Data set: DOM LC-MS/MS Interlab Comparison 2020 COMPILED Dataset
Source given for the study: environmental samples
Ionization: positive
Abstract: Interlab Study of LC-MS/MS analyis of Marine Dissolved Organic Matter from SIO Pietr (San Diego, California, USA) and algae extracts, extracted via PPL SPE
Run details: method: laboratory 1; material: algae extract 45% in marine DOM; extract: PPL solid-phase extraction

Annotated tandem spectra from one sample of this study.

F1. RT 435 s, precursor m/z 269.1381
123.080/100 <C8H11O+ (C6H10O4 lost)>
149.096/66 <C10H13O+ (C4H8O4 lost)>
121.101/54
191.107/51 <C12H15O2+ (C2H6O3 lost)>
107.086/35 <C8H11+ (C6H10O5 lost)>
163.112/34 <C11H15O+ (C3H6O4 lost)>
251.165/32
109.101/28 <C8H13+ (C6H8O5 lost)>
95.086/25 <C7H11+ (C7H10O5 lost)>
233.154/25
145.101/23 <C11H13+ (C3H8O5 lost)>
113.060/22 <C6H9O2+ (C8H12O3 lost)>
93.070/22 <C7H9+ (C7H12O5 lost)>
167.107/22 <C10H15O2+ (C4H6O3 lost)>
-> Composition C14H21O5+; not identified further. (p = 0.99)

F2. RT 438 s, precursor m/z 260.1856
211.133/100 <C12H19O3+ (CH7NO lost)>
183.138/55 <C11H19O2+ (C2H7NO2 lost)>
165.128/13 <C11H17O+ (C2H9NO3 lost)>
147.117/11 <C11H15+ (C2H11NO4 lost)>
193.122/6 <C12H17O2+ (CH9NO2 lost)>
151.112/6 <C10H15O+ (C3H11NO3 lost)>
111.080/5 <C7H11O+ (C6H15NO3 lost)>
133.101/4
175.112/4
228.131/4
111.117/3
107.086/3
81.070/3
111.044/3
-> Composition C13H26NO4+; not identified further. (p = 1.00)

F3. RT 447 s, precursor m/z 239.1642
239.164/100 <C14H23O3+ precursor>
211.169/86 <C13H23O2+ (CO lost)>
105.034/55 <C7H5O+ (C7H18O2 lost)>
163.075/51
175.148/45 <C13H19+ (CH2O2 + H2O lost)>
121.101/37
135.117/34 <C10H15+ (C4H8O3 lost)>
81.070/23 <C6H9+ (C8H14O3 lost)>
93.070/22 <C7H9+ (C7H14O3 lost)>
95.086/20 <C7H11+ (C7H12O3 lost)>
119.086/19 <C9H11+ (C5H12O3 lost)>
133.101/17 <C10H13+ (C4H10O3 lost)>
197.117/17 <C11H17O3+ (C3H6 lost)>
109.101/17 <C8H13+ (C6H10O3 lost)>
-> Composition C14H23O3+; not identified further. (p = 0.99)

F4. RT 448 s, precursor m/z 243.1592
193.122/100 <C12H17O2+ (CH6O2 lost)>
95.049/78 <C6H7O+ (C7H16O3 lost)>
211.133/78 <C12H19O3+ (CH4O lost)>
165.128/67 <C11H17O+ (C2H6O3 lost)>
147.117/57 <C11H15+ (C2H8O4 lost)>
101.023/52 <C4H5O3+ (C9H18O lost)>
137.096/36 <C9H13O+ (C4H10O3 lost)>
119.086/32 <C9H11+ (C4H12O4 lost)>
175.112/32 <C12H15O+ (CH8O3 lost)>
111.117/31 <C8H15+ (C5H8O4 lost)>
133.101/22 <C10H13+ (C3H10O4 lost)>
107.086/20 <C8H11+ (C5H12O4 lost)>
183.138/19 <C11H19O2+ (C2H4O2 lost)>
225.149/18 <C13H21O3+ (H2O lost)>
-> Composition C13H23O4+; not identified further. (p = 1.00)

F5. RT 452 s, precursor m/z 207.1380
207.138/100 <C13H19O2+ precursor>
189.128/69 <C13H17O+ (H2O lost)>
147.117/44 <C11H15+ (C2H4O2 lost)>
161.133/44 <C12H17+ (CH2O2 lost)>
171.117/39 <C13H15+ (2 H2O lost)>
165.127/35 <C11H17O+ (C2H2O lost)>
119.086/22 <C9H11+ (C4H8O2 lost)>
133.101/20 <C10H13+ (C3H6O2 lost)>
93.070/19 <C7H9+ (C6H10O2 lost)>
81.070/16 <C6H9+ (C7H10O2 lost)>
95.086/16 <C7H11+ (C6H8O2 lost)>
105.070/16 <C8H9+ (C5H10O2 lost)>
123.081/15 <C8H11O+ (C5H8O lost)>
109.065/15 <C7H9O+ (C6H10O lost)>
-> Composition C13H19O2+; not identified further. (p = 1.00)

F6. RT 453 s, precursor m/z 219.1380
219.138/100 <C14H19O2+ precursor>
173.133/81 <C13H17+ (CH2O2 lost)>
157.123/65
201.091/38
131.086/27 <C10H11+ (C4H8O2 lost)>
145.102/24 <C11H13+ (C3H6O2 lost)>
159.081/23 <C11H11O+ (C3H8O lost)>
201.128/22 <C14H17O+ (H2O lost)>
163.076/20 <C10H11O2+ (C4H8 lost)>
191.143/15 <C13H19O+ (CO lost)>
159.117/12 <C12H15+ (C2H4O2 lost)>
119.086/12 <C9H11+ (C5H8O2 lost)>
95.049/12 <C6H7O+ (C8H12O lost)>
161.096/11 <C11H13O+ (C3H6O lost)>
-> Composition C14H19O2+; not identified further. (p = 1.00)

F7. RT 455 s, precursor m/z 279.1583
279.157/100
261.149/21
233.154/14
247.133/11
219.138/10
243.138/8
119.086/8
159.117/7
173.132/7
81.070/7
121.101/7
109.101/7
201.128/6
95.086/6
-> Unknown.

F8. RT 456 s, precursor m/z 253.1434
211.096/100 <C11H15O4+ (C3H6 lost)>
235.133/82 <C14H19O3+ (H2O lost)>
193.123/72 <C12H17O2+ (C2H4O2 lost)>
221.117/57 <C13H17O3+ (CH4O lost)>
133.101/50 <C10H13+ (C4H8O4 lost)>
175.112/49 <C12H15O+ (C2H6O3 lost)>
253.142/48 <C14H21O4+ precursor>
217.122/45 <C14H17O2+ (2 H2O lost)>
147.117/44 <C11H15+ (C3H6O4 lost)>
207.138/42 <C13H19O2+ (CH2O2 lost)>
107.086/42 <C8H11+ (C6H10O4 lost)>
95.086/39 <C7H11+ (C7H10O4 lost)>
123.081/37 <C8H11O+ (C6H10O3 lost)>
179.107/37 <C11H15O2+ (C3H6O2 lost)>
-> Composition C14H21O4+; not identified further. (p = 1.00)

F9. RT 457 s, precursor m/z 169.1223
81.070/100 <C6H9+ (C4H8O2 lost)>
109.065/83 <C7H9O+ (C3H8O lost)>
109.101/53 <C8H13+ (C2H4O2 lost)>
169.122/40 <C10H17O2+ precursor>
95.049/35 <C6H7O+ (C4H10O lost)>
95.086/33 <C7H11+ (C3H6O2 lost)>
151.112/32 <C10H15O+ (H2O lost)>
123.081/27 <C8H11O+ (C2H6O lost)>
123.117/25 <C9H15+ (CH2O2 lost)>
85.065/23 <C5H9O+ (C5H8O lost)>
83.049/17 <C5H7O+ (C5H10O lost)>
107.086/16 <C8H11+ (C2H6O2 lost)>
79.054/15 <C6H7+ (C4H10O2 lost)>
85.029/14 <C4H5O2+ (C6H12 lost)>
-> Composition C10H17O2+; not identified further. (p = 1.00)

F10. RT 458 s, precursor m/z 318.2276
237.185/100 <C15H25O2+ (CH7NO3 lost)>
265.180/50 <C16H25O3+ (2 H2O + NH3 lost)>
127.075/47 <C7H11O2+ (C9H21NO3 lost)>
201.164/29 <C15H21+ (CH11NO5 lost)>
219.175/29 <C15H23O+ (CH9NO4 lost)>
139.076/28 <C8H11O2+ (C8H21NO3 lost)>
283.191/27 <C16H27O4+ (H2O + NH3 lost)>
95.086/23 <C7H11+>
81.070/19 <C6H9+>
109.101/19 <C8H13+>
115.075/18 <C6H11O2+>
153.091/17 <C9H13O2+ (C7H19NO3 lost)>
287.149/16
247.170/13 <C16H23O2+ (H9NO3 lost)>
-> Composition C16H32NO5+; not identified further. (p = 1.00)

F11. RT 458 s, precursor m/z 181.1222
181.122/100 <C11H17O2+ precursor>
135.117/23 <C10H15+ (CH2O2 lost)>
163.112/19 <C11H15O+ (H2O lost)>
107.085/11 <C8H11+ (C3H6O2 lost)>
121.101/7
145.101/6 <C11H13+ (2 H2O lost)>
95.085/6 <C7H11+ (C4H6O2 lost)>
139.075/4 <C8H11O2+ (C3H6 lost)>
93.070/4 <C7H9+ (C4H8O2 lost)>
81.070/2 <C6H9+ (C5H8O2 lost)>
123.080/2 <C8H11O+ (C3H6O lost)>
125.060/2 <C7H9O2+ (C4H8 lost)>
119.085/1 <C9H11+ (C2H6O2 lost)>
153.127/1 <C10H17O+ (CO lost)>
-> C11H16O2, seen as [M+H]+. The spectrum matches Dihydroactinidiolide, CC1(C)CCCC2(C)OC(=O)C=C12 (MSI level 2).

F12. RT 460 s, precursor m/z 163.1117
163.112/100 <C11H15O+ precursor>
107.086/48 <C8H11+ (C3H4O lost)>
145.101/45 <C11H13+ (H2O lost)>
135.117/43 <C10H15+ (CO lost)>
105.034/42 <C7H5O+ (C4H10 lost)>
121.101/30
93.070/22 <C7H9+ (C4H6O lost)>
105.070/11 <C8H9+ (C3H6O lost)>
119.086/11 <C9H11+ (C2H4O lost)>
135.081/9 <C9H11O+ (C2H4 lost)>
121.065/8 <C8H9O+ (C3H6 lost)>
79.054/6 <C6H7+ (C5H8O lost)>
91.054/5 <C7H7+ (C4H8O lost)>
117.070/5 <C9H9+ (C2H6O lost)>
-> Composition C11H15O+; not identified further. (p = 1.00)
